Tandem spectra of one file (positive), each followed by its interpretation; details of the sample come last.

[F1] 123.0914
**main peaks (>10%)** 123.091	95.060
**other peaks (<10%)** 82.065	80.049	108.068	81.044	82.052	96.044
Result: Composition C7H11N2+; not identified further. Estimated probability 1.00. Observed at 3.6 min. Collision energy 35.
Peaks: 80.049: C5H6N+ loss of C2H5N; 81.044: C4H5N2+ loss of C3H6; 82.065: C5H8N+ loss of C2H3N; 95.060: C5H7N2+ loss of C2H4; 108.068: C6H8N2+•; 123.091: precursor

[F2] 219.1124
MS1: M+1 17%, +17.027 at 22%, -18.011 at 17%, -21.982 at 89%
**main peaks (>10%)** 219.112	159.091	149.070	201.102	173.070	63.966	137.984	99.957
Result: C12H15N2O2+; most likely C12H14N2O2 as [M+H]+. No structure assigned. Estimated probability 0.81. Observed at 3.6 min. Collision energy 35.
Peaks: 149.070: C8H9N2O+ loss of C4H6O; 159.091: C10H11N2+ loss of C2H4O2; 173.070: C10H9N2O+ loss of C2H6O; 201.102: C12H13N2O+ loss of H2O; 219.112: precursor

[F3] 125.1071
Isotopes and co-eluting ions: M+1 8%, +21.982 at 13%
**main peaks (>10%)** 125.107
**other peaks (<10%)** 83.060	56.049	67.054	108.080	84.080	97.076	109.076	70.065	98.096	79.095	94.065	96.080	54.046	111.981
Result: Composition C7H13N2+; not identified further. Estimated probability 1.00. Observed at 3.7 min. Collision energy 35.
Peaks: 56.049: C3H6N+ loss of C4H7N; 67.054: C5H7+ loss of C2H6N2; 70.065: C4H8N+ loss of C3H5N; 83.060: C4H7N2+ loss of C3H6; 84.080: C5H10N+ loss of C2H3N; 94.065: C6H8N+ loss of CH5N; 96.080: C6H10N+ loss of CH3N; 97.076: C5H9N2+ loss of C2H4; 98.096: C6H12N+ loss of HCN; 108.080: C7H10N+ loss of NH3; 109.076: C6H9N2+ loss of CH4; 125.107: precursor

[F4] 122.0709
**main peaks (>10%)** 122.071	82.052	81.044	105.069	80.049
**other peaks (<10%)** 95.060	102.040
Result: Composition C6H8N3+; not identified further. Estimated probability 1.00. Observed at 3.6 min. Collision energy 35.
Peaks: 80.049: C5H6N+ loss of CH2N2; 81.044: C4H5N2+ loss of C2H3N; 95.060: C5H7N2+ loss of HCN; 122.071: precursor

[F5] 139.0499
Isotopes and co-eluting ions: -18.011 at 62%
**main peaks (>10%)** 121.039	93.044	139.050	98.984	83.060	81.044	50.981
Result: C6H7N2O2+; most likely C6H6N2O2 as [M+H]+. No structure assigned. Estimated probability 0.86. Observed at 3.7 min. Collision energy 35.
Possible structures for C6H6N2O2 [M+H]+ (probability): Urocanic acid, O=C(O)C=Cc1cnc[nH]1 (36%); 2-aminonicotinic acid, Nc1ncccc1C(=O)O (12%); not listed (52%)
Peaks: 81.044: C4H5N2+ loss of C2H2O2; 83.060: C4H7N2+ loss of C2O2; 93.044: C5H5N2+ loss of CH2O2; 121.039: C6H5N2O+ loss of H2O; 139.050: precursor

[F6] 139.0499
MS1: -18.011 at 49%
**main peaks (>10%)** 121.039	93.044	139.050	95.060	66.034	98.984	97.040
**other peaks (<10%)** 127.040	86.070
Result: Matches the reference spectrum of Urocanic acid. Formula C6H6N2O2, ion [M+H]+, structure O=C(O)C=Cc1cnc[nH]1. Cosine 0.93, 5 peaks. Observed at 3.6 min. Collision energy 35.
Peaks: 66.034: C4H4N+ loss of C2H3NO2; 93.044: C5H5N2+ loss of CH2O2; 95.060: C5H7N2+ loss of CO2; 97.040: C4H5N2O+ loss of C2H2O; 121.039: C6H5N2O+ loss of H2O; 139.050: precursor

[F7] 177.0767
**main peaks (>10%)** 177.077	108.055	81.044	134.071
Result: Composition C8H9N4O+; not identified further. Estimated probability 0.99. Observed at 3.6 min. Collision energy 35.
Peaks: 81.044: C4H5N2+ loss of C4H4N2O; 108.055: C5H6N3+ loss of C3H3NO; 134.071: C7H8N3+ loss of HNCO; 177.077: precursor

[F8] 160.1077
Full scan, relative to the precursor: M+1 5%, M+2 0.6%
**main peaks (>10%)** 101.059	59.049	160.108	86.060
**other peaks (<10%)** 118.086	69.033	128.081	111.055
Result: C6H14N3O2+; most likely C6H13N3O2 as [M+H]+. No structure assigned. Estimated probability 1.00. Observed at 3.6 min. Collision energy 35.
Possible structures for C6H13N3O2 [M+H]+ (probability): Guanidinobutyric acid methyl ester, COC(=O)CCCNC(=N)N (49%); not listed (51%)
Peaks: 59.049: C3H7O+; 69.033: C4H5O+ loss of C2H9N3O; 86.060: C4H8NO+ loss of C2H6N2O; 101.059: C5H9O2+ loss of CH5N3; 118.086: C5H12NO2+ loss of CH2N2; 160.108: precursor

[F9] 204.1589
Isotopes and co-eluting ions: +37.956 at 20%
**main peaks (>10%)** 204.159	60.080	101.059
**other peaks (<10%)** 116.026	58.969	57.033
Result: Composition C10H22NO3+; not identified further. Estimated probability 0.97. Observed at 3.7 min. Collision energy 35.
Peaks: 57.033: C3H5O+; 60.080: C3H10N+; 101.059: C5H9O2+; 204.159: precursor

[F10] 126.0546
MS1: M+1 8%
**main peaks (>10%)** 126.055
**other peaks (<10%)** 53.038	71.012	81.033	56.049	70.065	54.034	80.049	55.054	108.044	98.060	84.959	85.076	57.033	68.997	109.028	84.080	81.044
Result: Composition C6H8NO2+; not identified further. Estimated probability 1.00. Observed at 3.6 min. Collision energy 35.
Peaks: 53.038: C4H5+ loss of C2H3NO2; 54.034: C3H4N+ loss of C3H4O2; 55.054: C4H7+ loss of C2HNO2; 56.049: C3H6N+ loss of C3H2O2; 57.033: C3H5O+ loss of C3H3NO; 68.997: C3HO2+ loss of C3H7N; 70.065: C4H8N+ loss of C2O2; 71.012: C3H3O2+ loss of C3H5N; 80.049: C5H6N+ loss of CH2O2; 81.033: C5H5O+ loss of CH3NO; 98.060: C5H8NO+ loss of CO; 108.044: C6H6NO+ loss of H2O; 109.028: C6H5O2+ loss of NH3; 126.055: precursor

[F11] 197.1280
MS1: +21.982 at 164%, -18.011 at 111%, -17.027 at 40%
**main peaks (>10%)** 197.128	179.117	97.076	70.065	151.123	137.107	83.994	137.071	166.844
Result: C10H17N2O2+; most likely C10H16N2O2 as [M+H]+. No structure assigned. Estimated probability 0.89. Observed at 3.7 min. Collision energy 35.
Peaks: 70.065: C4H8N+; 83.994: C2N2O2+•; 97.076: C5H9N2+; 137.071: C7H9N2O+ loss of C3H8O; 137.107: C8H13N2+ loss of C2H4O2; 151.123: C9H15N2+ loss of CH2O2; 179.117: C10H15N2O+ loss of H2O; 197.128: precursor

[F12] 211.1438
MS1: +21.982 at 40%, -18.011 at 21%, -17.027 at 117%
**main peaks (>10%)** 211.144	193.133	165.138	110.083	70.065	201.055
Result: Composition C11H19N2O2+; not identified further. Estimated probability 0.99. Observed at 3.7 min. Collision energy 35.
Peaks: 70.065: C4H8N+; 165.138: C10H17N2+ loss of CH2O2; 193.133: C11H17N2O+ loss of H2O; 211.144: precursor

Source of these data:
Organism or sample type: Homo sapiens
Acquired on: Obitrap ID-X Tribrid
Study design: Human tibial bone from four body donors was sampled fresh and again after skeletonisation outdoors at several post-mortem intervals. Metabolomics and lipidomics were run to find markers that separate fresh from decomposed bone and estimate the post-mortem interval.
Decomposition stage: Skeletonised
Material: tibial bone
Method: HILIC, positive ESI, metabolomics
Time: 219 days post-mortem
Clinical group: deceased body donor
Title: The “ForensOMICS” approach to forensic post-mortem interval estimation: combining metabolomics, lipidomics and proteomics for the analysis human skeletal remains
